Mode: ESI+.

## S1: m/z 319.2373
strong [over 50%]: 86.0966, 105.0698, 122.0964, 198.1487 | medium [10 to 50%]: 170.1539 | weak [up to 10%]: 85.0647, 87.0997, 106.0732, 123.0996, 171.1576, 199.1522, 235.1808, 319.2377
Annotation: C19H31N2O2+; most likely C19H30N2O2 as [M+H]+. No structure assigned. Eluted at 10.1 min.
Assigned peaks: 319.2377 C19H31N2O2+ (precursor); 235.1808 C14H23N2O+ loss of C5H8O; 198.1487 C11H20NO2+; 170.1539 C10H20NO+; 122.0964 C8H12N+; 105.0698 C8H9+; 86.0966 C5H12N+

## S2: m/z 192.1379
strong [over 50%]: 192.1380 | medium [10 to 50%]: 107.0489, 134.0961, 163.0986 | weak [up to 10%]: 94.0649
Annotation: C12H18NO+; most likely C12H17NO as [M+H]+. No structure assigned. Eluted at 10.2 min.
Assigned peaks: 192.1380 C12H18NO+ (precursor); 163.0986 C10H13NO+•; 134.0961 C9H12N+ loss of C3H6O; 107.0489 C7H7O+ loss of C5H11N; 94.0649 C6H8N+ loss of C6H10O
Structure candidates for C12H17NO [M+H]+, most likely first: 23% 1-propyl-5,6,7,8-tetrahydro-2H-isoquinolin-3-one, CCCc1[nH]c(=O)cc2c1CCCC2; 77% other

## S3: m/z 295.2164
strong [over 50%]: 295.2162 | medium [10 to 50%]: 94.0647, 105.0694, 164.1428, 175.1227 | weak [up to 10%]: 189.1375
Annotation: The ion is C20H27N2+. Eluted at 10.4 min.
Assigned peaks: 295.2162 C20H27N2+ (precursor); 175.1227 C11H15N2+; 164.1428 C11H18N+; 105.0694 C8H9+; 94.0647 C6H8N+

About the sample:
Organism: Pseudoalteromonas
Acquired on: impact II
Run details: medium: agar; strain: DL2-H3; extract: Lyophilized
Dataset: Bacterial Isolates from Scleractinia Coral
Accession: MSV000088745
